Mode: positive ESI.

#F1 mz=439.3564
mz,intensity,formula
98.976,27,
107.086,26,C8H11+
109.102,27,C8H13+
119.087,27,C9H11+
121.102,32,C9H13+
123.116,22,C9H15+
135.117,48,C10H15+
137.133,25,C10H17+
147.118,29,C11H15+
149.133,67,C11H17+
161.132,28,C12H17+
175.149,29,C13H19+
189.163,100,C14H21+
191.178,30,
201.164,67,C15H21+
203.180,73,C15H23+
205.196,58,C15H25+
215.182,26,
Annotation: Composition C30H47O2+; not identified further. Class: Prenol lipids. RT = 382 s

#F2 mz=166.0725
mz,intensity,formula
84.961,16,
91.055,5,
95.049,9,
96.050,4,
105.045,6,
106.064,6,
107.024,10,C5H3N2O+ (CH5N3 lost)
107.060,6,
119.050,5,
121.053,4,
123.043,7,
124.051,42,C5H6N3O+ (CH2N2 lost)
125.050,4,
134.061,5,
135.032,17,
149.047,100,C6H5N4O+ (NH3 lost)
153.040,13,
166.072,56,C6H8N5O+ precursor
Annotation: Ion C6H8N5O+, likely [M+H]+ of C6H7N5O; structure open. Class: Imidazopyrimidines. RT = 26 s.
Chance of each structure for C6H7N5O [M+H]+: 7-MeG, Cn1cnc2nc(N)nc(O)c21, p=37%; 9-Methylguanine, Cn1cnc2c(O)nc(N)nc21, p=5%; something else, p=58%

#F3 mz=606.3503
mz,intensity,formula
86.097,11,C5H12N+
110.073,12,
120.081,18,C8H10N+
136.075,34,C8H10NO+
156.076,14,
171.075,12,C5H9N5O2+•
187.144,48,C9H19N2O2+
201.123,11,C9H17N2O3+
215.138,28,
219.079,26,C14H9N3+•
219.150,9,C13H19N2O+
229.120,8,
229.154,100,C11H21N2O3+
230.157,17,
235.122,9,
247.076,8,C17H11O2+
253.130,23,C11H17N4O3+
392.218,17,C20H30N3O5+
Annotation: Ion C30H48N5O8+, likely [M+H]+ of C30H47N5O8; structure open. RT = 247 s

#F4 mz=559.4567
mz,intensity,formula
95.086,16,C7H11+
97.103,12,
109.102,18,C8H13+
111.117,12,C8H15+
121.102,15,C9H13+
135.116,26,C10H15+
139.111,12,C9H15O+
147.116,13,C11H15+
151.113,14,
153.129,14,C10H17O+
179.143,15,C12H19O+
217.196,53,C16H25+
218.199,12,
235.206,78,C16H27O+
236.209,19,
253.216,100,C16H29O2+
254.219,21,
271.227,18,C16H31O3+
Annotation: Ion C32H63O7+, likely [M+H]+ of C32H62O7; structure open. RT = 428 s.
Chance of each structure for C32H62O7 [M+H]+: O=C(O)CCCCCCCCC(O)CCCCCCOC(=O)CCCCCCCCC(O)CCCCCCO, p=17%; O=C(O)CCCCCCCCC(CCCCCCO)OC(=O)CCCCCCCCC(O)CCCCCCO, p=6%; something else, p=77%

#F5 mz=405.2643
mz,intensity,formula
133.101,35,C10H13+
145.102,57,C11H13+
147.116,43,C11H15+
157.101,52,C12H13+
159.117,58,C12H15+
171.117,51,C13H15+
199.148,37,C15H19+
211.147,50,
225.164,48,C17H21+
229.159,36,C16H21O+
261.148,90,C16H21O3+
287.164,46,C18H23O3+
323.236,61,C23H31O+ (CH6O4 lost)
341.254,51,
353.249,73,
369.244,100,C24H33O3+ (2 H2O lost)
387.255,55,C24H35O4+ (H2O lost)
388.285,79,
Annotation: Composition C24H37O5+; not identified further. Class: Steroids and steroid derivatives. RT = 286 s

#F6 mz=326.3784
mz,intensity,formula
145.104,1,
149.133,1,
177.165,1,
184.207,2,C12H26N+
186.222,16,C12H28N+
187.226,2,
326.378,100,C22H48N+ precursor
Annotation: [M]+ of C22H48N: Didecyl-dimethylammonium, CCCCCCCCCC[N+](C)(C)CCCCCCCCCC, or an isomer much like it. RT = 468 s.
Chance of each structure for C22H48N [M]+: Didecyl-dimethylammonium, CCCCCCCCCC[N+](C)(C)CCCCCCCCCC, p=96%; something else, p=4%

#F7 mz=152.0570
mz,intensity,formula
80.025,7,C3H2N3+ (C2H4N2O lost)
91.056,7,
92.051,10,
107.037,8,
108.045,36,
109.052,12,
110.036,35,C4H4N3O+ (CH2N2 lost)
110.059,17,C4H6N4+•
116.932,26,
126.057,10,
128.045,6,
134.943,43,
135.031,100,C5H3N4O+ (NH3 lost)
136.039,53,C5H4N4O+•
152.057,18,C5H6N5O+ precursor
Annotation: Composition C5H6N5O+; not identified further. RT = 63 s

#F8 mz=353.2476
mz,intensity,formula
143.086,92,C11H11+
145.102,100,C11H13+
157.101,73,C12H13+
171.117,47,C13H15+
183.117,69,C14H15+
185.133,74,C14H17+
199.149,45,C15H19+
209.133,73,C16H17+
225.164,69,C17H21+
227.143,58,C16H19O+
235.148,84,C18H19+
245.154,82,C16H21O2+
253.158,60,C18H21O+
271.169,64,C18H23O2+ (C6H10 lost)
297.185,64,C20H25O2+ (C4H8 lost)
317.227,45,C24H29+ (2 H2O lost)
335.237,46,C24H31O+ (H2O lost)
353.247,56,C24H33O2+ precursor
Annotation: Composition C24H33O2+; not identified further. Possibly formed in the source. RT = 322 s

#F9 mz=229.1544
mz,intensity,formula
70.067,16,
95.025,5,C4H3N2O+
96.080,8,C6H10N+
98.975,4,
100.076,4,C5H10NO+
112.052,25,
113.036,6,
114.055,8,
123.055,4,C6H7N2O+
124.075,7,C7H10NO+
137.108,5,C8H13N2+ (C3H8O3 lost)
141.103,3,
142.086,90,C7H12NO2+ (C4H9NO lost)
150.054,3,
164.069,4,
188.107,6,
196.062,4,
229.155,100,C11H21N2O3+ precursor
Annotation: Composition C11H21N2O3+; not identified further. RT = 28 s.
Chance of each structure: Tmap, CC(C(=O)N1CCCC1C(=O)[O-])[N+](C)(C)C as [M]+, p=30%; C[N+](C)(C)CCC(=O)N1CCCC1C(=O)O as [M]+ (in silico), p=5%; something else, p=65%

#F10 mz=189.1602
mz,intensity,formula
67.054,5,C5H7+
72.081,3,
84.082,100,C5H10N+
85.067,3,
85.084,5,
100.077,5,
113.002,3,
130.086,16,C6H12NO2+ (C3H9N lost)
144.138,14,C8H18NO+ (CH3NO lost)
189.161,4,C9H21N2O2+ precursor
Annotation: Neutral formula C9H20N2O2 ([M+H]+); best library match Nepsilon,nepsilon,nepsilon-trimethyllysine, SMILES C[N+](C)(C)CCCCC(N)C(=O)[O-]. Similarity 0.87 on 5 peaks. RT = 16 s

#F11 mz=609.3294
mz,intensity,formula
136.074,14,C6H8N4+•
180.101,18,C10H14NO2+
299.138,9,C17H19N2O3+
344.171,13,C16H26NO7+
358.155,18,C22H20N3O2+
359.160,100,C19H23N2O5+
360.167,26,
464.216,12,
465.226,12,
466.232,82,
467.240,48,
468.247,40,
469.255,11,
482.229,16,C26H32N3O6+
484.246,12,C26H34N3O6+
485.257,12,C31H35NO4+•
591.318,29,C33H43N4O6+ (H2O lost)
592.317,16,
Annotation: Ion C33H45N4O7+, likely [M+H]+ of C33H44N4O7; structure open. Class: Tetrapyrroles and derivatives. RT = 267 s

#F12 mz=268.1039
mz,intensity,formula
110.037,5,
120.080,6,C8H10N+
135.029,15,C5H3N4O+
136.062,31,C5H6N5+
137.046,18,C5H5N4O+
150.056,2,
152.057,100,C5H6N5O+
153.042,6,
Annotation: Ion C10H14N5O4+, likely [M+H]+ of C10H13N5O4; structure open. RT = 71 s.
Chance of each structure for C10H13N5O4 [M+H]+: 2'-Deoxyguanosine, N=c1nc(O)c2ncn(C3CC(O)C(CO)O3)c2[nH]1, p=30%; Nc1nc(=O)c2ncn(C3OC(CO)CC3O)c2[nH]1, p=6%; something else, p=64%

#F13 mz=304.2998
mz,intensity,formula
91.055,64,C7H7+
92.058,5,
131.000,10,
147.113,5,
156.036,6,
159.116,7,C12H15+
212.237,100,C14H30N+ (C7H8 lost)
213.240,6,
215.101,6,
304.299,70,C21H38N+ precursor
Annotation: [M]+ of C21H38N: Benzododecinium, CCCCCCCCCCCC[N+](C)(C)Cc1ccccc1, or an isomer much like it. Class: Benzene and substituted derivatives. RT = 409 s.
Chance of each structure for C21H38N [M]+: Benzododecinium, CCCCCCCCCCCC[N+](C)(C)Cc1ccccc1, p=95%; something else, p=5%

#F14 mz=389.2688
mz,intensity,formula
107.087,11,
119.087,9,
131.087,9,
133.101,10,C10H13+
145.101,19,C11H13+
147.117,13,C11H15+
159.117,23,C12H15+
171.117,14,C13H15+
173.132,10,
199.148,15,C15H19+
213.164,27,C16H21+
227.179,12,C17H23+
239.178,15,
254.203,22,C19H26+•
261.150,15,C16H21O3+
289.180,10,C18H25O3+
371.259,100,C24H35O3+ (H2O lost)
372.262,26,
Annotation: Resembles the [M+H-2H2O]+ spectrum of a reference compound (CC(CCCC(=O)O)C1CCC2C3C(O)CC4CC(O)CCC4(C)C3CC(O)C12C, m/z 387.2894); the precursor differs by +O -CH2. That gives C24H37O4+. RT = 304 s

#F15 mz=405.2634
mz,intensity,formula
145.101,20,C11H13+
147.117,22,C11H15+
159.117,31,C12H15+
195.116,21,
197.133,28,C15H17+
199.148,16,C15H19+
209.132,17,C16H17+
211.149,27,C16H19+
243.137,21,C16H19O2+
305.226,64,C23H29+
309.187,17,C21H25O2+ (C3H12O3 lost)
323.236,49,
333.222,34,C24H29O+ (H8O4 lost)
351.233,100,C24H31O2+ (3 H2O lost)
352.235,27,
353.247,28,
369.242,62,C24H33O3+ (2 H2O lost)
371.257,25,
Annotation: Neutral formula C24H36O5 ([M+H]+); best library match 3a-7,12-diketo-cholanic-acid, SMILES CC(CCC(=O)O)C1CCC2C3C(=O)CC4CC(O)CCC4(C)C3CC(=O)C12C. RT = 308 s

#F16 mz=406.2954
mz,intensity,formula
131.086,3,C10H11+
133.102,5,C10H13+
135.117,4,C10H15+
147.117,4,C11H15+
157.101,5,C12H13+
159.116,8,C12H15+
175.112,4,C12H15O+
177.126,3,
341.245,4,
343.262,4,C23H35O2+ (CH5NO2 lost)
353.247,10,C24H33O2+ (2 H2O + NH3 lost)
354.252,4,
360.287,3,
370.275,9,C24H36NO2+ (2 H2O lost)
371.271,4,
388.285,77,C24H38NO3+ (H2O lost)
389.287,19,
406.295,100,C24H40NO4+ precursor
Annotation: Ion C24H40NO4+, likely [M+H]+ of C24H39NO4; structure open. Class: Steroids and steroid derivatives. RT = 279 s.
Chance of each structure for C24H39NO4 [M+H]+: CC(CCC(=O)O)C1CCC2C3C(=NO)CC4CC(O)CCC4(C)C3CCC12C, p=13%; CC(CCC(=O)O)C1CCC2C3NC(=O)CC4CC(O)CCC4(C)C3CCC12C, p=10%; CC(CCC(=O)O)C1CCC2C3CCC4CC(O)CCC4(C)C3CC(=O)NC12C, p=6%; CC(CCC(=O)O)C1CCC2C3C(N)C(=O)C4CC(O)CCC4(C)C3CCC12C (in silico), p=6%; CC(CCC(=O)O)C1CCC2C1(C)CCC1C3(C)CCC(O)CC3CC(=O)C12N, p=4%; something else, p=61%

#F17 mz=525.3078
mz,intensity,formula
86.098,23,
120.081,84,C8H10N+
121.085,20,
130.063,9,
132.078,6,
136.075,7,C8H10NO+
137.061,8,C8H9O2+
166.088,13,
171.115,8,
185.166,10,
219.149,100,C13H19N2O+
220.150,14,
233.167,6,
247.143,48,
279.170,34,C15H23N2O3+
280.171,8,
360.228,7,C20H30N3O3+
442.333,13,
Annotation: Ion C29H41N4O5+, likely [M+H]+ of C29H40N4O5; structure open. RT = 283 s.
Chance of each structure for C29H40N4O5 [M+H]+: CC(C)CC(NC(=O)C(NC(=O)C(N)Cc1ccccc1)C(C)C)C(=O)NC(Cc1ccccc1)C(=O)O (in silico), p=18%; CCC(C)C(NC(=O)C(NC(=O)C(N)Cc1ccccc1)C(C)C)C(=O)NC(Cc1ccccc1)C(=O)O (in silico), p=5%; something else, p=77%

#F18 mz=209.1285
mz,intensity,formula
149.107,100,C9H13N2+ (C2H4O2 lost)
150.112,11,
163.123,4,
191.118,18,C11H15N2O+ (H2O lost)
209.129,13,C11H17N2O2+ precursor
Annotation: Composition C11H17N2O2+; not identified further. RT = 183 s

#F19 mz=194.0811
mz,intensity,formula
91.055,33,C7H7+
92.059,3,
104.050,2,
118.065,9,C8H8N+ (C2H4O3 lost)
128.049,66,C9H6N+ (CH6O3 lost)
129.052,10,
132.044,20,C8H6NO+ (C2H6O2 lost)
133.048,3,
146.060,100,C9H8NO+ (CH4O2 lost)
147.063,12,
Annotation: Composition C10H12NO3+; not identified further. RT = 214 s

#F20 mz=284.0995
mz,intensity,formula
86.097,3,
110.035,2,
121.064,2,
122.063,2,
130.051,2,
132.101,3,
135.030,14,
136.037,2,
136.064,3,
151.061,10,
152.057,100,C5H6N5O+
153.041,8,C5H5N4O2+
153.063,14,
154.061,2,
154.086,5,C8H12NO2+
159.066,4,
160.072,2,
Annotation: Ion C10H14N5O5+, likely [M+H]+ of C10H13N5O5; structure open. Class: Purine nucleosides. RT = 36 s.
Chance of each structure for C10H13N5O5 [M+H]+: Guanosine, Nc1nc2c(ncn2C2OC(CO)C(O)C2O)c(=O)[nH]1, p=41%; something else, p=59%

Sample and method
Species: Mus musculus
Instrument: maXis
Preparation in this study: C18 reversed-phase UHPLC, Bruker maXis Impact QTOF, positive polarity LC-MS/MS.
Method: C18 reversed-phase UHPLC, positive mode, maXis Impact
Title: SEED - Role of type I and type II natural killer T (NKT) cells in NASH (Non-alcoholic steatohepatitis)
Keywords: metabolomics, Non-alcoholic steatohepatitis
